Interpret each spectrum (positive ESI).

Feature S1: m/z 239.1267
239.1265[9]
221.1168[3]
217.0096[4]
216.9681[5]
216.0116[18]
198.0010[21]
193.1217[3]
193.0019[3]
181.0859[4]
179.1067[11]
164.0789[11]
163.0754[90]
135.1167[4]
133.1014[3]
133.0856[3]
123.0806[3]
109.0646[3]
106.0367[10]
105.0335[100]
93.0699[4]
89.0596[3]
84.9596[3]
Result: Ion C13H19O4+, likely [M+H]+ of C13H18O4; structure open. Class: Benzene and substituted derivatives. tR 437 s.
Peaks: m/z 105.0335 C7H5O+; m/z 135.1167 C10H15+; m/z 163.0754 C10H11O2+ (C3H8O2 lost); m/z 179.1067 C11H15O2+ (C2H4O2 lost); m/z 181.0859 C10H13O3+ (C3H6O lost); m/z 239.1265 C13H19O4+ precursor
Ranked candidates for C13H18O4 [M+H]+: 0.19 1-(2-hydroxypropoxy)propan-2-yl benzoate, CC(O)COCC(C)OC(=O)c1ccccc1; 0.09 1-(1-hydroxypropan-2-yloxy)propan-2-yl benzoate, CC(CO)OCC(C)OC(=O)c1ccccc1; 0.08 2-(2-hydroxypropoxy)propyl benzoate, CC(O)COC(C)COC(=O)c1ccccc1; 0.06 3-(3-hydroxypropoxy)propyl benzoate, O=C(OCCCOCCCO)c1ccccc1; 0.04 2-(1-hydroxypropan-2-yloxy)propyl benzoate, CC(CO)OC(C)COC(=O)c1ccccc1; 0.54 something else

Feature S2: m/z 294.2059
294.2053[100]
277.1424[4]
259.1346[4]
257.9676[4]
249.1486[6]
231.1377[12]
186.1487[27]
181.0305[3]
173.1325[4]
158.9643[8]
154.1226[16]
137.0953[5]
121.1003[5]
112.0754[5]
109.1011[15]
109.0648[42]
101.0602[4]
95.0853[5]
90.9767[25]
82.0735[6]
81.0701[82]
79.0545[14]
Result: Ion formula C17H28NO3+; adduct and structure open. tR 442 s.
Peaks: m/z 79.0545 C6H7+; m/z 81.0701 C6H9+; m/z 95.0853 C7H11+; m/z 101.0602 C5H9O2+; m/z 109.0648 C7H9O+; m/z 109.1011 C8H13+; m/z 112.0754 C6H10NO+; m/z 121.1003 C9H13+; m/z 137.0953 C9H13O+; m/z 154.1226 C9H16NO+; m/z 173.1325 C13H17+; m/z 186.1487 C10H20NO2+; m/z 231.1377 C15H19O2+ (C2H9NO lost); m/z 249.1486 C15H21O3+ (C2H7N lost); m/z 294.2053 C17H28NO3+ precursor

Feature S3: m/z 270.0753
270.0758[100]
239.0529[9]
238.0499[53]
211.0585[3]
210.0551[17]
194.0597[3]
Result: Ion C15H12NO4+, likely [M+H]+ of C15H11NO4; structure open. tR 445 s.
Peaks: m/z 194.0597 C13H8NO+ (C2H4O3 lost); m/z 210.0551 C13H8NO2+ (C2H4O2 lost); m/z 238.0499 C14H8NO3+ (CH4O lost); m/z 270.0758 C15H12NO4+ precursor
Ranked candidates for C15H11NO4 [M+H]+: 0.22 COC(=O)c1cccc2oc(-c3ccccc3O)nc12; 0.03 Mycemycin A, COC(=O)c1cccc2c1NC(=O)c1ccccc1O2; 0.75 something else

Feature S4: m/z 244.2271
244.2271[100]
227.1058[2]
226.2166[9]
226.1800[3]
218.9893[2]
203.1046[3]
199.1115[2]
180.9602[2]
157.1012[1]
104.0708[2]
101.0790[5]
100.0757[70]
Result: Ion C14H30NO2+, likely [M+H]+ of C14H29NO2; structure open. tR 467 s.
Peaks: m/z 100.0757 C5H10NO+; m/z 226.2166 C14H28NO+ (H2O lost); m/z 244.2271 C14H30NO2+ precursor

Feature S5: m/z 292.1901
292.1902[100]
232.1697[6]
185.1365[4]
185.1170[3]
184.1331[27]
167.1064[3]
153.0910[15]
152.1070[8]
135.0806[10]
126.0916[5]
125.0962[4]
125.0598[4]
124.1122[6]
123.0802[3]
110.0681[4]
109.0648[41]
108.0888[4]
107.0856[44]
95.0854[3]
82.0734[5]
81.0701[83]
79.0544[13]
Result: Ion formula C17H26NO3+; adduct and structure open. tR 467 s.
Peaks: m/z 79.0544 C6H7+; m/z 81.0701 C6H9+; m/z 107.0856 C8H11+; m/z 109.0648 C7H9O+; m/z 123.0802 C8H11O+; m/z 124.1122 C8H14N+; m/z 125.0598 C7H9O2+; m/z 125.0962 C8H13O+; m/z 126.0916 C7H12NO+; m/z 135.0806 C9H11O+; m/z 152.1070 C9H14NO+; m/z 153.0910 C9H13O2+; m/z 167.1064 C10H15O2+; m/z 184.1331 C10H18NO2+; m/z 232.1697 C15H22NO+ (C2H4O2 lost); m/z 292.1902 C17H26NO3+ precursor

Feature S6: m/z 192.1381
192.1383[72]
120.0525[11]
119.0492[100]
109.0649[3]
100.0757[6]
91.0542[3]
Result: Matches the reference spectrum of DEET. Formula C12H17NO, ion [M+H]+, structure CCN(CC)C(=O)c1cccc(C)c1. Belongs to Benzenoids > Benzene and substituted derivatives. tR 468 s.
Peaks: m/z 91.0542 C7H7+; m/z 100.0757 C5H10NO+ (C7H8 lost); m/z 109.0649 C7H9O+ (C5H9N lost); m/z 119.0492 C8H7O+ (C4H11N lost); m/z 192.1383 C12H18NO+ precursor

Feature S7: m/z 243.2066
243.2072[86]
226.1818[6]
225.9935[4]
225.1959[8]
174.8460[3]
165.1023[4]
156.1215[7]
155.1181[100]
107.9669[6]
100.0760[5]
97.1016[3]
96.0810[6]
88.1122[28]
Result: Ion C13H27N2O2+, likely [M+H]+ of C13H26N2O2; structure open. tR 478 s.
Peaks: m/z 88.1122 C5H14N+; m/z 96.0810 C6H10N+; m/z 100.0760 C5H10NO+; m/z 155.1181 C8H15N2O+ (C5H12O lost); m/z 225.1959 C13H25N2O+ (H2O lost); m/z 243.2072 C13H27N2O2+ precursor
Ranked candidates for C13H26N2O2 [M+H]+: 0.08 CC(=O)NCCCCCC(=O)NCCC(C)C (in silico); 0.04 N,N'-bis(3-methylbutyl)propanediamide, CC(C)CCNC(=O)CC(=O)NCCC(C)C; 0.03 CCC(C)CNC(=O)CCCCCNC(C)=O (in silico); 0.85 something else

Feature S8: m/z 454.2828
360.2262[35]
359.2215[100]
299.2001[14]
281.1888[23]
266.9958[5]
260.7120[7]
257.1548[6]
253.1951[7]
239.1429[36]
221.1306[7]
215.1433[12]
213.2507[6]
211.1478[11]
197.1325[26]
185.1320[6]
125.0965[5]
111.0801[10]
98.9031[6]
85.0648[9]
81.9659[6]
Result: Ion C24H40NO7+, likely [M+NH4]+ of C24H36O7; structure open. tR 500 s.
Peaks: m/z 85.0648 C5H9O+; m/z 111.0801 C7H11O+; m/z 125.0965 C8H13O+; m/z 185.1320 C14H17+; m/z 197.1325 C15H17+; m/z 211.1478 C16H19+; m/z 215.1433 C15H19O+; m/z 239.1429 C17H19O+; m/z 359.2215 C22H31O4+ (C2H9NO3 lost)

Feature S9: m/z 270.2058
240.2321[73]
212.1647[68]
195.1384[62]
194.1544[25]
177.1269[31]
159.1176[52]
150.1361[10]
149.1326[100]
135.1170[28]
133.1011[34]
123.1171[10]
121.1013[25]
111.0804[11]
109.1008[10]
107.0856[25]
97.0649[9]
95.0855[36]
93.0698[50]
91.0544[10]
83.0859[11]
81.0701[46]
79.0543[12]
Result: Ion formula C15H28NO3+; adduct and structure open. tR 501 s.
Peaks: m/z 79.0543 C6H7+; m/z 81.0701 C6H9+; m/z 83.0859 C6H11+; m/z 91.0544 C7H7+; m/z 93.0698 C7H9+; m/z 95.0855 C7H11+; m/z 97.0649 C6H9O+; m/z 107.0856 C8H11+; m/z 109.1008 C8H13+; m/z 111.0804 C7H11O+; m/z 121.1013 C9H13+; m/z 123.1171 C9H15+; m/z 133.1011 C10H13+; m/z 135.1170 C10H15+; m/z 149.1326 C11H17+; m/z 159.1176 C12H15+; m/z 177.1269 C12H17O+ (C3H11NO2 lost); m/z 194.1544 C12H20NO+ (C3H8O2 lost); m/z 195.1384 C12H19O2+ (C3H9NO lost); m/z 212.1647 C12H22NO2+ (C3H6O lost)

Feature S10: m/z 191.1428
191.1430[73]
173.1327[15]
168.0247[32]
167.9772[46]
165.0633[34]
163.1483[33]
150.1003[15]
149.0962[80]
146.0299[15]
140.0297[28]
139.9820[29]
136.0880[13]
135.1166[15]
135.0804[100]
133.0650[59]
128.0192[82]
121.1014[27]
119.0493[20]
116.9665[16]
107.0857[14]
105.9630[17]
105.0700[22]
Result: Ion formula C13H19O+; adduct and structure open. tR 508 s.
Peaks: m/z 105.0700 C8H9+ (C5H10O lost); m/z 107.0857 C8H11+ (C5H8O lost); m/z 119.0493 C8H7O+ (C5H12 lost); m/z 121.1014 C9H13+ (C4H6O lost); m/z 133.0650 C9H9O+ (C4H10 lost); m/z 135.0804 C9H11O+ (C4H8 lost); m/z 135.1166 C10H15+ (C3H4O lost); m/z 136.0880 C9H12O+•; m/z 149.0962 C10H13O+ (C3H6 lost); m/z 163.1483 C12H19+ (CO lost); m/z 173.1327 C13H17+ (H2O lost); m/z 191.1430 C13H19O+ precursor

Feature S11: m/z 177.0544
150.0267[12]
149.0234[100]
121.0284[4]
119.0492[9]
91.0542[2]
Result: Ion formula C10H9O3+; adduct and structure open. May be an in-source fragment. tR 523 s.
Peaks: m/z 119.0492 C8H7O+ (C2H2O2 lost); m/z 121.0284 C7H5O2+ (C3H4O lost); m/z 149.0234 C8H5O3+ (C2H4 lost)

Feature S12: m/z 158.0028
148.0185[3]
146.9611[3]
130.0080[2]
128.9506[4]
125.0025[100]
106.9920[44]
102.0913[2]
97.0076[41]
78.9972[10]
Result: Not annotated. tR 525 s.

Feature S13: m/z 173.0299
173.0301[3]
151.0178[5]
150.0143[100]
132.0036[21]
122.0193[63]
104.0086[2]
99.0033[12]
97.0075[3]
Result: Unknown. tR 529 s.

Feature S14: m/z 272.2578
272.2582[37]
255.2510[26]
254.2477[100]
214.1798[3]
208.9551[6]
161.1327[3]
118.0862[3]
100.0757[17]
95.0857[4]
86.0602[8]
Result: Ion C16H34NO2+, likely [M+H]+ of C16H33NO2; structure open. tR 534 s.
Peaks: m/z 86.0602 C4H8NO+; m/z 100.0757 C5H10NO+; m/z 254.2477 C16H32NO+ (H2O lost); m/z 272.2582 C16H34NO2+ precursor
Ranked candidates for C16H33NO2 [M+H]+: 0.11 CCCCCCCCCCCCN1CCOC(O)C1 (in silico); 0.89 something else

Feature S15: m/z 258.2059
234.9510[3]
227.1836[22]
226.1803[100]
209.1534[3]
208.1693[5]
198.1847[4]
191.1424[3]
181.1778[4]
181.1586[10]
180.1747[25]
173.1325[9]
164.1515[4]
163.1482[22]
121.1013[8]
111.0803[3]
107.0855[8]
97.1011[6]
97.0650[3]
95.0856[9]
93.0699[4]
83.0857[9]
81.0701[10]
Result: Ion C14H28NO3+, likely [M+H]+ of C14H27NO3; structure open. Class: Fatty Acyls. tR 549 s.
Peaks: m/z 81.0701 C6H9+; m/z 83.0857 C6H11+; m/z 95.0856 C7H11+; m/z 97.1011 C7H13+; m/z 107.0855 C8H11+; m/z 121.1013 C9H13+; m/z 163.1482 C12H19+ (C2H9NO3 lost); m/z 173.1325 C13H17+ (CH11NO3 lost); m/z 180.1747 C12H22N+ (C2H6O3 lost); m/z 181.1586 C12H21O+ (C2H7NO2 lost); m/z 198.1847 C12H24NO+ (C2H4O2 lost); m/z 208.1693 C13H22NO+ (CH6O2 lost); m/z 226.1803 C13H24NO2+ (CH4O lost)
Ranked candidates for C14H27NO3 [M+H]+: 0.09 COC(=O)CCCCCCCCCCCC(N)=O (in silico); 0.03 14-amino-14-oxotetradecanoic acid, NC(=O)CCCCCCCCCCCCC(=O)O (in silico); 0.88 something else

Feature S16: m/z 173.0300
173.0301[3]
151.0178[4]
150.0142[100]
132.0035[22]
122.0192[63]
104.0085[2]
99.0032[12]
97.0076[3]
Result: Not annotated. tR 550 s.

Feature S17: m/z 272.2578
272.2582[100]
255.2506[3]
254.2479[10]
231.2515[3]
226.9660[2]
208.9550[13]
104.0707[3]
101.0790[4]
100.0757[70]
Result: Ion C16H34NO2+, likely [M+H]+ of C16H33NO2; structure open. tR 557 s.
Peaks: m/z 100.0757 C5H10NO+; m/z 254.2479 C16H32NO+ (H2O lost); m/z 272.2582 C16H34NO2+ precursor
Ranked candidates for C16H33NO2 [M+H]+: 0.23 4-dodecyl-4-oxidomorpholin-4-ium, CCCCCCCCCCCC[N+]1([O-])CCOCC1; 0.77 something else

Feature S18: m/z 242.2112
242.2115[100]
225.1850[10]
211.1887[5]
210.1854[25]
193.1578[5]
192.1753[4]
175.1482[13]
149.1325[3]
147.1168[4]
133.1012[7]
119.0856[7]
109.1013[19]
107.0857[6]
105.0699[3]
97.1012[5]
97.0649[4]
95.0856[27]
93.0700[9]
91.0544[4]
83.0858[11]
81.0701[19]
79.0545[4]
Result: Ion formula C14H28NO2+; adduct and structure open. tR 560 s.
Peaks: m/z 79.0545 C6H7+; m/z 81.0701 C6H9+; m/z 83.0858 C6H11+; m/z 91.0544 C7H7+; m/z 93.0700 C7H9+; m/z 95.0856 C7H11+; m/z 97.0649 C6H9O+; m/z 97.1012 C7H13+; m/z 105.0699 C8H9+; m/z 107.0857 C8H11+; m/z 109.1013 C8H13+; m/z 119.0856 C9H11+; m/z 133.1012 C10H13+; m/z 147.1168 C11H15+ (C3H13NO2 lost); m/z 149.1325 C11H17+ (C3H11NO2 lost); m/z 175.1482 C13H19+ (CH9NO2 lost); m/z 192.1753 C13H22N+ (CH6O2 lost); m/z 193.1578 C13H21O+ (CH7NO lost); m/z 210.1854 C13H24NO+ (CH4O lost); m/z 225.1850 C14H25O2+ (NH3 lost); m/z 242.2115 C14H28NO2+ precursor

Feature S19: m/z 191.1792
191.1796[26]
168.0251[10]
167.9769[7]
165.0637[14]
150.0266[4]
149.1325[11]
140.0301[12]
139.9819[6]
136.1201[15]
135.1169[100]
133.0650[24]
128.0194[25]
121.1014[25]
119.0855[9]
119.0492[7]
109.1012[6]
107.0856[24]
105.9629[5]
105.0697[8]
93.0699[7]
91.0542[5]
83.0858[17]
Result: Ion formula C14H23+; adduct and structure open. tR 563 s.
Peaks: m/z 83.0858 C6H11+; m/z 91.0542 C7H7+; m/z 93.0699 C7H9+ (C7H14 lost); m/z 105.0697 C8H9+ (C6H14 lost); m/z 107.0856 C8H11+ (C6H12 lost); m/z 109.1012 C8H13+ (C6H10 lost); m/z 119.0855 C9H11+ (C5H12 lost); m/z 121.1014 C9H13+ (C5H10 lost); m/z 135.1169 C10H15+ (C4H8 lost); m/z 149.1325 C11H17+ (C3H6 lost); m/z 191.1796 C14H23+ precursor
Ranked candidates for C14H24O [M+H-H2O]+: 0.08 CC(C)=CC1(O)C2(C)CCC(C2)C1(C)C; 0.04 2-methyl-4-(2,6,6-trimethylcyclohexen-1-yl)but-3-en-2-ol, CC1=C(C=CC(C)(C)O)C(C)(C)CCC1; 0.03 1,2,3,3,5,6-hexamethylbicyclo[2.2.2]oct-5-en-2-ol, CC1=C(C)C2(C)CCC1C(C)(C)C2(C)O; 0.85 something else

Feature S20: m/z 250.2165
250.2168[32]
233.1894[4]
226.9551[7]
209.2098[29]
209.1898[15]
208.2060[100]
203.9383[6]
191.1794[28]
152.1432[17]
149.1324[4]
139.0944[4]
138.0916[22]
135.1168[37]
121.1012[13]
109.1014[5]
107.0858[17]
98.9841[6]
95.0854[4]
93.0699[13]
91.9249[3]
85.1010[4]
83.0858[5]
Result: Ion formula C16H28NO+; adduct and structure open. tR 567 s.
Peaks: m/z 83.0858 C6H11+; m/z 85.1010 C6H13+; m/z 93.0699 C7H9+; m/z 107.0858 C8H11+; m/z 109.1014 C8H13+; m/z 121.1012 C9H13+; m/z 135.1168 C10H15+; m/z 138.0916 C8H12NO+; m/z 152.1432 C10H18N+ (C6H10O lost); m/z 191.1794 C14H23+ (C2H5NO lost); m/z 208.2060 C14H26N+ (C2H2O lost); m/z 209.1898 C14H25O+ (C2H3N lost); m/z 233.1894 C16H25O+ (NH3 lost); m/z 250.2168 C16H28NO+ precursor

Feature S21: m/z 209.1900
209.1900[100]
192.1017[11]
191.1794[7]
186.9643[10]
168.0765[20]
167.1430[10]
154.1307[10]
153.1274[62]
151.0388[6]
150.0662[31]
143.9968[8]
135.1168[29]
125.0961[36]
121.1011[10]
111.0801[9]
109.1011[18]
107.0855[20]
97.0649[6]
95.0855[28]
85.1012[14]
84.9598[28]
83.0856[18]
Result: Ion formula C14H25O+; adduct and structure open. tR 567 s.
Peaks: m/z 83.0856 C6H11+; m/z 85.1012 C6H13+; m/z 95.0855 C7H11+; m/z 97.0649 C6H9O+; m/z 107.0855 C8H11+; m/z 109.1011 C8H13+; m/z 111.0801 C7H11O+ (C7H14 lost); m/z 121.1011 C9H13+ (C5H12O lost); m/z 125.0961 C8H13O+ (C6H12 lost); m/z 135.1168 C10H15+ (C4H10O lost); m/z 153.1274 C10H17O+ (C4H8 lost); m/z 167.1430 C11H19O+ (C3H6 lost); m/z 191.1794 C14H23+ (H2O lost); m/z 209.1900 C14H25O+ precursor
Ranked candidates for C14H26O2 [M+H-H2O]+: 0.24 2,4,7,9-Tetramethyl-5-decyne-4,7-diol, CC(C)CC(C)(O)C#CC(C)(O)CC(C)C; 0.76 something else

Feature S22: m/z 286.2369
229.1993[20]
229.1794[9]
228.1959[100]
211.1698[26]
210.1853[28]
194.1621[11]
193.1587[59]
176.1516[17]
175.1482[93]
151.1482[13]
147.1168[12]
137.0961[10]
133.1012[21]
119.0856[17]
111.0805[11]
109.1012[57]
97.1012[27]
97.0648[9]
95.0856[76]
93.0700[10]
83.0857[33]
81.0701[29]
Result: Ion formula C16H32NO3+; adduct and structure open. tR 575 s.
Peaks: m/z 81.0701 C6H9+; m/z 83.0857 C6H11+; m/z 93.0700 C7H9+; m/z 95.0856 C7H11+; m/z 97.0648 C6H9O+; m/z 97.1012 C7H13+; m/z 109.1012 C8H13+; m/z 111.0805 C7H11O+; m/z 119.0856 C9H11+; m/z 133.1012 C10H13+; m/z 137.0961 C9H13O+; m/z 147.1168 C11H15+; m/z 151.1482 C11H19+; m/z 175.1482 C13H19+; m/z 193.1587 C13H21O+ (C3H11NO2 lost); m/z 210.1853 C13H24NO+ (C3H8O2 lost); m/z 211.1698 C13H23O2+ (C3H9NO lost); m/z 228.1959 C13H26NO2+ (C3H6O lost); m/z 229.1794 C13H25O3+ (C3H7N lost)

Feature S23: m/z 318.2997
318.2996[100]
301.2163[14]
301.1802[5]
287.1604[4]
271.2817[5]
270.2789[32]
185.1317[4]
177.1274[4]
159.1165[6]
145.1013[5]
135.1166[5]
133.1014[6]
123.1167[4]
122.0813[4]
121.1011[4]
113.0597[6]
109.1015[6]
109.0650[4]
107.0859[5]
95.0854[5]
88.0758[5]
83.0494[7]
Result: Ion formula C18H40NO3+; adduct and structure open. tR 578 s.
Peaks: m/z 83.0494 C5H7O+; m/z 95.0854 C7H11+; m/z 107.0859 C8H11+; m/z 109.0650 C7H9O+; m/z 109.1015 C8H13+; m/z 113.0597 C6H9O2+; m/z 121.1011 C9H13+; m/z 123.1167 C9H15+; m/z 133.1014 C10H13+; m/z 135.1166 C10H15+; m/z 270.2789 C17H36NO+ (CH4O2 lost); m/z 318.2996 C18H40NO3+ precursor

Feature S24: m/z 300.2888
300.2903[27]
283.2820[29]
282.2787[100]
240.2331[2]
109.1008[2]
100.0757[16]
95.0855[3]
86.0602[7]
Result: Tentative: SPB 18:1;O2 (C18H37NO2, [M+H]+). tR 582 s.
Peaks: m/z 86.0602 C4H8NO+; m/z 95.0855 C7H11+; m/z 109.1008 C8H13+; m/z 282.2787 C18H36NO+ (H2O lost); m/z 300.2903 C18H38NO2+ precursor

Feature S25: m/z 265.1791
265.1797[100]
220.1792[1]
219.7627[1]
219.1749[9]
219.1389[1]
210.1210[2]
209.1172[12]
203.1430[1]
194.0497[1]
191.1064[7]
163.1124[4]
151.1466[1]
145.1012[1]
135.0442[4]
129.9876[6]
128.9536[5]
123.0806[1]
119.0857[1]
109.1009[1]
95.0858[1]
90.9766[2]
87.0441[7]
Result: Ion C16H25O3+, likely [M+H]+ of C16H24O3; structure open. tR 584 s.
Peaks: m/z 87.0441 C4H7O2+; m/z 95.0858 C7H11+; m/z 109.1009 C8H13+; m/z 119.0857 C9H11+; m/z 123.0806 C8H11O+; m/z 135.0442 C8H7O2+; m/z 145.1012 C11H13+; m/z 163.1124 C11H15O+; m/z 191.1064 C12H15O2+ (C4H10O lost); m/z 203.1430 C14H19O+ (C2H6O2 lost); m/z 209.1172 C12H17O3+ (C4H8 lost); m/z 219.1389 C14H19O2+ (C2H6O lost); m/z 219.1749 C15H23O+ (CH2O2 lost); m/z 265.1797 C16H25O3+ precursor
Ranked candidates for C16H24O3 [M+H]+: 0.10 2-(3,5-ditert-butyl-4-hydroxyphenyl)acetic acid, CC(C)(C)c1cc(CC(=O)O)cc(C(C)(C)C)c1O; 0.90 something else

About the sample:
Source given for the study: environmental samples
Mass spectrometer: Q Exactive
Preparation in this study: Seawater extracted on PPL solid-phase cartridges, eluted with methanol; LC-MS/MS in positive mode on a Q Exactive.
Material: seawater dissolved organic matter
Extract: PPL solid-phase extraction
Method: positive mode
Title: Marine DOM Hawaii K-Bay Survey
Keywords: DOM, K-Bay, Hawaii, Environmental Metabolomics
